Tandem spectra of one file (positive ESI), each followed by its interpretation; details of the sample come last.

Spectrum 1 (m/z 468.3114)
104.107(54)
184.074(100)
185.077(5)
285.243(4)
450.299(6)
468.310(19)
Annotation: Lipid: LPC 14:0 (C22H46NO7P, [M+H]+). RT = 23.5 min.
Fragment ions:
  104.107 C5H14NO+
  285.243 C17H33O3+
  450.299 C22H45NO6P+ loss of H2O
  468.310 C22H47NO7P+ precursor

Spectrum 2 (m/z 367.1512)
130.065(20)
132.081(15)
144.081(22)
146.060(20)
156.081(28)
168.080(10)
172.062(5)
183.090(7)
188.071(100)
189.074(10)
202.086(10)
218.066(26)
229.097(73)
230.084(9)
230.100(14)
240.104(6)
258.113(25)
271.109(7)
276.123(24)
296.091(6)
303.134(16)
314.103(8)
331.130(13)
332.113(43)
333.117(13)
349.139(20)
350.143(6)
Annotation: C17H22N2O7, [M+H]+: 1-beta-D-Glucopyranosyl-L-tryptophan or an isomer (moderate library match). NC(Cc1cn(C2OC(CO)C(O)C(O)C2O)c2ccccc12)C(=O)O. RT = 5.8 min.
Fragment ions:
  130.065 C9H8N+
  132.081 C9H10N+
  144.081 C10H10N+
  146.060 C9H8NO+
  156.081 C11H10N+
  168.080 C12H10N+
  183.090 C12H11N2+
  188.071 C11H10NO2+
  202.086 C12H12NO2+
  218.066 C8H12NO6+
  229.097 C13H13N2O2+
  240.104 C15H14NO2+
  258.113 C15H16NO3+
  276.123 C15H18NO4+ loss of C2H5NO3
  303.134 C16H19N2O4+ loss of CH2O2 + H2O
  314.103 C17H16NO5+ loss of 2 H2O + NH3
  332.113 C17H18NO6+ loss of H2O + NH3

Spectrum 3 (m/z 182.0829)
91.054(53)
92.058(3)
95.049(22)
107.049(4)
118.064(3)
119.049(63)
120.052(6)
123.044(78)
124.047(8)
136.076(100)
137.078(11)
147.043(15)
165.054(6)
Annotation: [M+H]+ of Tyrosine (C9H11NO3); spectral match. NC(Cc1ccc(O)cc1)C(=O)O. RT = 2.7 min.
Fragment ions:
  91.054 C7H7+ loss of C2H5NO3
  95.049 C6H7O+ loss of C3H5NO2
  118.064 C8H8N+ loss of CH2O2 + H2O
  119.049 C8H7O+ loss of CH5NO2
  123.044 C7H7O2+ loss of C2H5NO
  136.076 C8H10NO+ loss of CH2O2
  147.043 C9H7O2+ loss of H2O + NH3

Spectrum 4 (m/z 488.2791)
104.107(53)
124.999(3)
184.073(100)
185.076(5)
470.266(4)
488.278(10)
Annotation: Level 3: LPC 16:4 | C24H42NO7P | [M+H]+. RT = 21.8 min.
Fragment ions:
  104.107 C5H14NO+
  488.278 C24H43NO7P+ precursor

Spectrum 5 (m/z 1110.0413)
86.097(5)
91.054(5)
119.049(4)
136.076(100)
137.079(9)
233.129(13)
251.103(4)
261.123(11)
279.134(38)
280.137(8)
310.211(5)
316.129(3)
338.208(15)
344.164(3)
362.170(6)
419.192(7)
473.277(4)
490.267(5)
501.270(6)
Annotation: Unknown. RT = 18.1 min

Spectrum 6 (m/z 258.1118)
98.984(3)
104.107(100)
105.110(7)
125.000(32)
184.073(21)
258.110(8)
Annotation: Putatively Glycero-3-phosphocholine (C8H20NO6P, [M+H]+): C[N+](C)(C)CCOP(=O)([O-])OCC(O)CO. RT = 2.6 min.
Fragment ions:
  104.107 C5H14NO+
  125.000 C2H6O4P+
  258.110 C8H21NO6P+ precursor

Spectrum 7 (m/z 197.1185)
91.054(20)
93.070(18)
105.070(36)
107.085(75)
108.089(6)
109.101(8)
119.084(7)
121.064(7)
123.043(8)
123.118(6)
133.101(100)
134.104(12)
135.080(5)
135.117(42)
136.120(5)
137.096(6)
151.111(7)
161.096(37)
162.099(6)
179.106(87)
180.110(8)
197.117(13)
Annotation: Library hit: Loliolide; C11H16O3; [M+H]+; CC1(C)CC(O)CC2(C)OC(=O)C=C12. RT = 11.9 min.
Fragment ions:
  91.054 C7H7+
  93.070 C7H9+
  105.070 C8H9+ loss of C3H8O3
  107.085 C8H11+ loss of C3H6O3
  109.101 C8H13+ loss of C3H4O3
  119.084 C9H11+ loss of C2H6O3
  121.064 C8H9O+ loss of C3H8O2
  123.043 C7H7O2+ loss of C4H10O
  123.118 C9H15+ loss of C2H2O3
  133.101 C10H13+ loss of CH2O2 + H2O
  135.080 C9H11O+ loss of C2H6O2
  135.117 C10H15+ loss of CH2O3
  137.096 C9H13O+ loss of C2H4O2
  151.111 C10H15O+ loss of CH2O2
  161.096 C11H13O+ loss of 2 H2O
  179.106 C11H15O2+ loss of H2O
  197.117 C11H17O3+ precursor

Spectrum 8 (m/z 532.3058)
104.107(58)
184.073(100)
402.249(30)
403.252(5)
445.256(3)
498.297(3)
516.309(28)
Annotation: The ion is C24H48NNaO8P+. This ion alone may not settle the call. RT = 20.6 min.
Fragment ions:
  104.107 C5H14NO+

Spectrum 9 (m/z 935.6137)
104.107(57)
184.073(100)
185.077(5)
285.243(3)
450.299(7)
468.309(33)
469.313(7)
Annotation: The ion is C44H93N2O14P2+. Likely class: Glycerophospholipids. RT = 23.5 min.
Fragment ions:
  104.107 C5H14NO+

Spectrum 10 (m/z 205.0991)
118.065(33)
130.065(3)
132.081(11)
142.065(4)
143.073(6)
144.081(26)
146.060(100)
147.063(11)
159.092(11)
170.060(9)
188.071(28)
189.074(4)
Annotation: Level 2: Tryptophan | C11H12N2O2 | [M+H]+ | NC(Cc1c[nH]c2ccccc12)C(=O)O. RT = 5.4 min.
Fragment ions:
  118.065 C8H8N+ from *c1c[nH]c2ccccc12
  130.065 C9H8N+ indolylmethyl (quinolinium)
  132.081 C9H10N+ from *Cc1c[nH]c2ccccc12
  142.065 C10H8N+ loss of CH5NO2
  144.081 C10H10N+ loss of CH3NO2
  146.060 C9H8NO+ loss of C2H5NO
  159.092 C10H11N2+ tryptophan immonium
  170.060 C11H8NO+ loss of H2O + NH3
  188.071 C11H10NO2+ loss of NH3

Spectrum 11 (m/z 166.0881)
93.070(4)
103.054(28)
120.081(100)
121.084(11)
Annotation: Level 2: Phenylalanine | C9H11NO2 | [M+H]+ | NC(Cc1ccccc1)C(=O)O. Compound class: Organic acids and derivatives > Carboxylic acids and derivatives. RT = 3.8 min.
Fragment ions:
  93.070 C7H9+ loss of C2H3NO2
  103.054 C8H7+ loss of CH5NO2
  120.081 C8H10N+ loss of CH2O2

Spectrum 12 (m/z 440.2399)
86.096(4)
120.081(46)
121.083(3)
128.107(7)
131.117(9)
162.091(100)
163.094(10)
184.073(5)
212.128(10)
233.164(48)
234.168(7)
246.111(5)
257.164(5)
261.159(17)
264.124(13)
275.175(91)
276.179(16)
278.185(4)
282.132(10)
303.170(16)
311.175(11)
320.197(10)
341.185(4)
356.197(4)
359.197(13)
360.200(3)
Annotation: Unassigned. RT = 13.6 min

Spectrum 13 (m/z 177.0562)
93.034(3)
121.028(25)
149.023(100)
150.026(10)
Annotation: The ion is C10H9O3+. RT = 17.8 min.
Possible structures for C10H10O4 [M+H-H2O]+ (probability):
  Monoethyl phthalate, CCOC(=O)c1ccccc1C(=O)O 0.35
  something else 0.65
Fragment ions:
  121.028 C7H5O2+ loss of C3H4O
  149.023 C8H5O3+ loss of C2H4

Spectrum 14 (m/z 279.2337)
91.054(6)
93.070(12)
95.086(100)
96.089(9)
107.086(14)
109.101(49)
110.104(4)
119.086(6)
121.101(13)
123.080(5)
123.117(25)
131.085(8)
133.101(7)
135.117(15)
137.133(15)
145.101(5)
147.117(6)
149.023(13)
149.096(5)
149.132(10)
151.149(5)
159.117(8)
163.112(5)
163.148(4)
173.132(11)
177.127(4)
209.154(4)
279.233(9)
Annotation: Level 3: C18H30O2 | [M+H]+ | FA 18:3 or isomer. Compound class: fatty acid. RT = 23.3 min.
Fragment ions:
  91.054 C7H7+
  93.070 C7H9+
  95.086 C7H11+
  107.086 C8H11+
  109.101 C8H13+
  119.086 C9H11+
  121.101 C9H13+
  123.080 C8H11O+
  123.117 C9H15+
  131.085 C10H11+
  133.101 C10H13+
  135.117 C10H15+
  137.133 C10H17+
  145.101 C11H13+
  147.117 C11H15+
  149.096 C10H13O+
  149.132 C11H17+
  151.149 C11H19+
  163.112 C11H15O+
  163.148 C12H19+
  177.127 C12H17O+
  209.154 C13H21O2+ loss of C5H10
  279.233 C18H31O2+ precursor

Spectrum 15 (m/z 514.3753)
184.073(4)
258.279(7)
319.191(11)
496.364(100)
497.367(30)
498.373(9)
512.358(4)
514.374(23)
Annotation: Ion formula probably C28H52NO7+. RT = 19.8 min.
Fragment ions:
  258.279 C16H36NO+
  496.364 C28H50NO6+ loss of H2O
  514.374 C28H52NO7+ precursor

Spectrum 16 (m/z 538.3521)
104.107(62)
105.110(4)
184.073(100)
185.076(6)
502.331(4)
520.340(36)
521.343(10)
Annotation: Likely formula C26H52NO8P ([M+H]+, ion C26H53NO8P+). RT = 22.3 min.
Fragment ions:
  104.107 C5H14NO+
  502.331 C26H49NO6P+ loss of 2 H2O
  520.340 C26H51NO7P+ loss of H2O

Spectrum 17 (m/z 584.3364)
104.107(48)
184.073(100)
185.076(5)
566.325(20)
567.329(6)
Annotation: Likely formula C30H50NO8P ([M+H]+, ion C30H51NO8P+). Likely class: Glycerophospholipids. RT = 21.7 min.
Fragment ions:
  104.107 C5H14NO+
  566.325 C30H49NO7P+ loss of H2O

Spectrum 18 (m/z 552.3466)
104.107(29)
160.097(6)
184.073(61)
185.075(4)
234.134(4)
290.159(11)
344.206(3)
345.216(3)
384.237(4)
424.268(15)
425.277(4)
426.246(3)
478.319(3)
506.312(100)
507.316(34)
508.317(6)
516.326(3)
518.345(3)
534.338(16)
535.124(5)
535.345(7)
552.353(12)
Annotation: Unknown. RT = 19.3 min

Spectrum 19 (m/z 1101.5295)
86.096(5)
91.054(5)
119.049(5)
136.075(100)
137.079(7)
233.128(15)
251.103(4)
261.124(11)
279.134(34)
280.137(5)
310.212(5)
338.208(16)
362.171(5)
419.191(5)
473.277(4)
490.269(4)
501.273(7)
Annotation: No annotation. RT = 18.1 min

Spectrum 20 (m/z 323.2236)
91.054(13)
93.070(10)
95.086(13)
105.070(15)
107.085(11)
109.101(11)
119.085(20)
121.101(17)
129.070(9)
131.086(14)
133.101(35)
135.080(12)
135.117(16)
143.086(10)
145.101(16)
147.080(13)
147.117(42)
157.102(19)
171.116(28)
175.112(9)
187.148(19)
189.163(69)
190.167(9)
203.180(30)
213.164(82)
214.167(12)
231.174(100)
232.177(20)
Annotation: The ion is C19H31O4+. RT = 22.1 min.
Fragment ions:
  91.054 C7H7+
  93.070 C7H9+
  95.086 C7H11+
  105.070 C8H9+
  107.085 C8H11+
  109.101 C8H13+
  119.085 C9H11+
  121.101 C9H13+
  129.070 C10H9+
  131.086 C10H11+
  133.101 C10H13+
  135.080 C9H11O+
  135.117 C10H15+
  143.086 C11H11+
  145.101 C11H13+
  147.080 C10H11O+
  147.117 C11H15+
  157.102 C12H13+
  171.116 C13H15+
  175.112 C12H15O+
  187.148 C14H19+
  189.163 C14H21+
  203.180 C15H23+
  213.164 C16H21+
  231.174 C16H23O+ loss of C3H8O3

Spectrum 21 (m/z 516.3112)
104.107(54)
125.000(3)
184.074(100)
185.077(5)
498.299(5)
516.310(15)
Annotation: Fragments are those of a lysophosphatidylcholine. Mass fits LPC 18:4, C26H46NO7P, as [M+H]+. RT = 23.1 min.
Fragment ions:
  104.107 C5H14NO+
  498.299 C26H45NO6P+ loss of H2O
  516.310 C26H47NO7P+ precursor

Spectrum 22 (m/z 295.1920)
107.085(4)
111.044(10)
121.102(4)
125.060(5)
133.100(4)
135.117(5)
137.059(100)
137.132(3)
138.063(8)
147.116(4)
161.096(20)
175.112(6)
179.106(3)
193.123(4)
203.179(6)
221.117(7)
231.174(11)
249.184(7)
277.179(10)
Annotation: Likely formula C17H26O4 ([M+H]+, ion C17H27O4+). RT = 20.0 min.
Fragment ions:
  107.085 C8H11+
  111.044 C6H7O2+
  125.060 C7H9O2+
  133.100 C10H13+
  135.117 C10H15+
  137.059 C8H9O2+
  147.116 C11H15+
  161.096 C11H13O+
  175.112 C12H15O+
  203.179 C15H23+ loss of C2H4O4
  221.117 C13H17O3+ loss of C4H10O
  231.174 C16H23O+ loss of CH2O2 + H2O
  249.184 C16H25O2+ loss of CH2O2
  277.179 C17H25O3+ loss of H2O

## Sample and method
Source given for the study: freshwater phytoplankton environmental sample
Instrument: impact
Preparation in this study: Freeze-dried plankton biomass (~20 mg) ground and extracted 3x with 75% MeOH, evaporated, dissolved in DMSO (4 mg/mL). UHPLC C18 Kinetex column, water/acetonitrile with 0.1% formic acid, Bruker Impact HD ESI-QTOF MS/MS.
This injection: method: C18 reversed-phase, ESI positive, Bruker Impact HD QTOF; material: plankton net biomass from pond surface water; extract: 75% methanol in water; setting: eutrophic fishpond
Dataset: Dataset Creation from GNPS Molcular Networking
